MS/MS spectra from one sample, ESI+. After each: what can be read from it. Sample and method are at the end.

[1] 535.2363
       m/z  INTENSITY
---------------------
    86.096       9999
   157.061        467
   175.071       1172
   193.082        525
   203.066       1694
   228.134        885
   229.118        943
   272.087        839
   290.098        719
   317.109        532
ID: C20H35N6O11+; most likely C20H34N6O11 as [M+H]+. No structure assigned. Retention time: 2.1 min.
Annotated peaks: 317.109 C11H17N4O7+; 290.098 C10H16N3O7+; 272.087 C10H14N3O6+; 229.118 C10H17N2O4+; 228.134 C10H18N3O3+; 203.066 C7H11N2O5+; 193.082 C6H13N2O5+; 175.071 C6H11N2O4+; 157.061 C6H9N2O3+; 86.096 C5H12N+

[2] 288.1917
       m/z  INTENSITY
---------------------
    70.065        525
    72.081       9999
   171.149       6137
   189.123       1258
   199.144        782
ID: C13H26N3O4+; most likely C13H25N3O4 as [M+H]+. No structure assigned. Retention time: 2.2 min.
Annotated peaks: 199.144 C10H19N2O2+; 189.123 C8H17N2O3+; 171.149 C9H19N2O+; 72.081 C4H10N+; 70.065 C4H8N+
Candidates for C13H25N3O4 [M+H]+, with the chance of each: Val-Val-Ala, CC(NC(=O)C(NC(=O)C(N)C(C)C)C(C)C)C(=O)O: 0.27; Val-Ala-Val, CC(NC(=O)C(N)C(C)C)C(=O)NC(C(=O)O)C(C)C: 0.07; none of these: 0.66

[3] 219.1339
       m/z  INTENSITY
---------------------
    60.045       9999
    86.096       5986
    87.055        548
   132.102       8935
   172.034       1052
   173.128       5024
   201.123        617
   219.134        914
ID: Neutral formula C9H18N2O4 ([M+H]+); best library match Serylleucine, SMILES CC(C)CC(NC(=O)C(N)CO)C(=O)O. A positional isomer or stereoisomer could give the same spectrum. Retention time: 2.2 min.
Annotated peaks: 219.134 C9H19N2O4+ precursor; 201.123 C9H17N2O3+; 173.128 C8H17N2O2+; 132.102 C6H14NO2+; 87.055 C3H7N2O+; 86.096 C5H12N+; 60.045 C2H6NO+

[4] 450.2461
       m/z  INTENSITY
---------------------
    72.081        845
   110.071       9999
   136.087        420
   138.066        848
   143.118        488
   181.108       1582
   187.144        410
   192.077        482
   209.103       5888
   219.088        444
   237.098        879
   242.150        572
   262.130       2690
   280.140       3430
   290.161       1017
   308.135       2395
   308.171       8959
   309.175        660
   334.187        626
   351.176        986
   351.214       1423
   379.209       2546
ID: C20H32N7O5+; most likely C20H31N7O5 as [M+H]+. No structure assigned. Retention time: 2.1 min.
Annotated peaks: 379.209 C17H27N6O4+; 351.214 C16H27N6O3+; 334.187 C16H24N5O3+; 308.171 C14H22N5O3+; 308.135 C13H18N5O4+; 290.161 C14H20N5O2+; 280.140 C12H18N5O3+; 262.130 C12H16N5O2+; 242.150 C11H20N3O3+; 237.098 C10H13N4O3+; 219.088 C10H11N4O2+; 209.103 C9H13N4O2+; 192.077 C9H10N3O2+; 187.144 C9H19N2O2+; 181.108 C8H13N4O+; 143.118 C7H15N2O+; 138.066 C6H8N3O+; 136.087 C7H10N3+; 110.071 C5H8N3+; 72.081 C4H10N+
Candidates for C20H31N7O5 [M+H]+, with the chance of each: CC1NC(=O)C(C)NC(=O)C(C(C)C)NC(=O)C(C)NC(=O)C(Cc2cnc[nH]2)NC1=O (in silico): 0.06; CC1NC(=O)C(C)NC(=O)C(Cc2cnc[nH]2)NC(=O)C(C)NC(=O)C(C(C)C)NC1=O (in silico): 0.06; none of these: 0.88

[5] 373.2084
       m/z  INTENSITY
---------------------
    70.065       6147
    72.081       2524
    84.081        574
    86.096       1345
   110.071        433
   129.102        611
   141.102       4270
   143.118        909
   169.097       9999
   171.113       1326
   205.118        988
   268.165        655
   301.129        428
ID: The ion is C16H29N4O6+. Retention time: 2.1 min.
Annotated peaks: 268.165 C13H22N3O3+; 205.118 C8H17N2O4+; 171.113 C8H15N2O2+; 169.097 C8H13N2O2+; 143.118 C7H15N2O+; 141.102 C7H13N2O+; 129.102 C6H13N2O+; 110.071 C5H8N3+; 86.096 C5H12N+; 84.081 C5H10N+; 72.081 C4H10N+; 70.065 C4H8N+

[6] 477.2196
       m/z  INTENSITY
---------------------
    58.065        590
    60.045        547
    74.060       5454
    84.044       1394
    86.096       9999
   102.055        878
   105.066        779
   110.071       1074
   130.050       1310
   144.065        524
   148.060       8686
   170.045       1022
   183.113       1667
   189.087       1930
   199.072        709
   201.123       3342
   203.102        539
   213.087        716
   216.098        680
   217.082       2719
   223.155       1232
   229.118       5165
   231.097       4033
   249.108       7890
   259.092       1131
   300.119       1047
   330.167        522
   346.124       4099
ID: C19H33N4O10+; most likely C19H32N4O10 as [M+H]+. No structure assigned. Retention time: 2.2 min.
Annotated peaks: 346.124 C13H20N3O8+; 330.167 C14H24N3O6+; 300.119 C12H18N3O6+; 259.092 C10H15N2O6+; 249.108 C9H17N2O6+; 231.097 C9H15N2O5+; 229.118 C10H17N2O4+; 223.155 C11H19N4O+; 217.082 C8H13N2O5+; 216.098 C8H14N3O4+; 213.087 C9H13N2O4+; 203.102 C8H15N2O4+; 201.123 C9H17N2O3+; 199.072 C8H11N2O4+; 189.087 C7H13N2O4+; 183.113 C9H15N2O2+; 170.045 C7H8NO4+; 148.060 C5H10NO4+; 144.065 C6H10NO3+; 130.050 C5H8NO3+; 110.071 C5H8N3+; 105.066 C3H9N2O2+; 102.055 C4H8NO2+; 86.096 C5H12N+; 84.044 C4H6NO+; 74.060 C3H8NO+; 60.045 C2H6NO+; 58.065 C3H8N+
Candidates for C19H32N4O10 [M+H]+, with the chance of each: CC(C)CC(N)C(=O)NC(CC(=O)O)C(=O)NC(C(=O)NC(CCC(=O)O)C(=O)O)C(C)O (in silico): 0.15; none of these: 0.85

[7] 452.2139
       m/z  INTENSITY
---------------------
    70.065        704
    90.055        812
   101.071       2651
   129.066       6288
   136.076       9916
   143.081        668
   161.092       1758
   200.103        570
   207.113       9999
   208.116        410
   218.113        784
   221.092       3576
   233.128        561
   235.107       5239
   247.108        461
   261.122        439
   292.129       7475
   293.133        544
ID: C20H30N5O7+; most likely C20H29N5O7 as [M+H]+. No structure assigned. Class: Polypeptides. Retention time: 2.3 min.
Annotated peaks: 292.129 C14H18N3O4+; 247.108 C13H15N2O3+; 235.107 C12H15N2O3+; 233.128 C13H17N2O2+; 221.092 C11H13N2O3+; 218.113 C8H16N3O4+; 207.113 C11H15N2O2+; 200.103 C8H14N3O3+; 161.092 C6H13N2O3+; 143.081 C6H11N2O2+; 136.076 C8H10NO+; 129.066 C5H9N2O2+; 101.071 C4H9N2O+; 90.055 C3H8NO2+; 70.065 C4H8N+
Candidates for C20H29N5O7 [M+H]+, with the chance of each: CC(N)C(=O)NC(Cc1ccc(O)cc1)C(=O)NCC(=O)NC(C)C(=O)NC(C)C(=O)O (in silico): 0.19; none of these: 0.81

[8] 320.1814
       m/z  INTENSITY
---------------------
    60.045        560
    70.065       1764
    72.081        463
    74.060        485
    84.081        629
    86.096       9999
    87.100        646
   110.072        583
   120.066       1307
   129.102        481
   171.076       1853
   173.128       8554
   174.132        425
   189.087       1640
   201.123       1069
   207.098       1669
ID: C13H26N3O6+; most likely C13H25N3O6 as [M+H]+. No structure assigned. Retention time: 2.2 min.
Annotated peaks: 207.098 C7H15N2O5+; 201.123 C9H17N2O3+; 189.087 C7H13N2O4+; 173.128 C8H17N2O2+; 171.076 C7H11N2O3+; 129.102 C6H13N2O+; 120.066 C4H10NO3+; 110.072 C5H8N3+; 86.096 C5H12N+; 84.081 C5H10N+; 74.060 C3H8NO+; 72.081 C4H10N+; 70.065 C4H8N+; 60.045 C2H6NO+
Candidates for C13H25N3O6 [M+H]+, with the chance of each: Leu-Ser-Thr, CC(C)CC(N)C(=O)NC(CO)C(=O)NC(C(=O)O)C(C)O: 0.21; Ile-Ser-Thr, CCC(C)C(N)C(=O)NC(CO)C(=O)NC(C(=O)O)C(C)O: 0.04; none of these: 0.75

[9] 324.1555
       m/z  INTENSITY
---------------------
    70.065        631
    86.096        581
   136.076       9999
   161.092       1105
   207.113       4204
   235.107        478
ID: C15H22N3O5+; most likely C15H21N3O5 as [M+H]+. No structure assigned. Retention time: 2.2 min.
Annotated peaks: 235.107 C12H15N2O3+; 207.113 C11H15N2O2+; 161.092 C6H13N2O3+; 136.076 C8H10NO+; 86.096 C5H12N+; 70.065 C4H8N+
Candidates for C15H21N3O5 [M+H]+, with the chance of each: Ala-Tyr-Ala, CC(N)C(=O)NC(Cc1ccc(O)cc1)C(=O)NC(C)C(=O)O: 0.17; Tyr-Ala-Ala, CC(NC(=O)C(C)NC(=O)C(N)Cc1ccc(O)cc1)C(=O)O: 0.08; none of these: 0.75

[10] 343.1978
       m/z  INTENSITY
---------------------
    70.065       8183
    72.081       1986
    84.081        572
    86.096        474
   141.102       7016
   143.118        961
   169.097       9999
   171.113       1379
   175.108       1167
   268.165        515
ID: C15H27N4O5+; most likely C15H26N4O5 as [M+H]+. No structure assigned. Retention time: 2.1 min.
Annotated peaks: 268.165 C13H22N3O3+; 175.108 C7H15N2O3+; 171.113 C8H15N2O2+; 169.097 C8H13N2O2+; 143.118 C7H15N2O+; 141.102 C7H13N2O+; 86.096 C5H12N+; 84.081 C5H10N+; 72.081 C4H10N+; 70.065 C4H8N+
Candidates for C15H26N4O5 [M+H]+, with the chance of each: CC(NC(=O)C1CCCN1)C(=O)NC(C(=O)NCC(=O)O)C(C)C (in silico): 0.21; none of these: 0.79

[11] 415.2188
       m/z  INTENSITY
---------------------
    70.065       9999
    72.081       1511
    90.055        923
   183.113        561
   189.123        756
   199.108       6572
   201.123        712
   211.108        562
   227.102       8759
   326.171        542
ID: C18H31N4O7+; most likely C18H30N4O7 as [M+H]+. No structure assigned. Class: Polypeptides. Retention time: 2.3 min.
Annotated peaks: 326.171 C15H24N3O5+; 227.102 C10H15N2O4+; 211.108 C10H15N2O3+; 201.123 C9H17N2O3+; 199.108 C9H15N2O3+; 189.123 C8H17N2O3+; 183.113 C9H15N2O2+; 90.055 C3H8NO2+; 72.081 C4H10N+; 70.065 C4H8N+

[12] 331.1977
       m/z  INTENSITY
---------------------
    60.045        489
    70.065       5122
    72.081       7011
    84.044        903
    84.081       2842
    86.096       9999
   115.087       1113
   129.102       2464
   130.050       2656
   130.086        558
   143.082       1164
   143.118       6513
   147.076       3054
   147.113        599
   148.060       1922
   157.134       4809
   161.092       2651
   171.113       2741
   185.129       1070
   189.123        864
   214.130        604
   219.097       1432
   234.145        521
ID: C14H27N4O5+; most likely C14H26N4O5 as [M+H]+. No structure assigned. Retention time: 2.1 min.
Annotated peaks: 234.145 C9H20N3O4+; 219.097 C8H15N2O5+; 189.123 C8H17N2O3+; 185.129 C9H17N2O2+; 171.113 C8H15N2O2+; 161.092 C6H13N2O3+; 157.134 C8H17N2O+; 148.060 C5H10NO4+; 147.113 C6H15N2O2+; 147.076 C5H11N2O3+; 143.118 C7H15N2O+; 143.082 C6H11N2O2+; 130.086 C6H12NO2+; 130.050 C5H8NO3+; 129.102 C6H13N2O+; 115.087 C5H11N2O+; 86.096 C5H12N+; 84.081 C5H10N+; 84.044 C4H6NO+; 72.081 C4H10N+; 70.065 C4H8N+; 60.045 C2H6NO+

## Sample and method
Organism listed for the study: Mammalia
Instrument: Q Exactive
Method: LC-MS/MS, Q Exactive, DDA
Material: in vitro digested food
Extract: 50% methanol
Title: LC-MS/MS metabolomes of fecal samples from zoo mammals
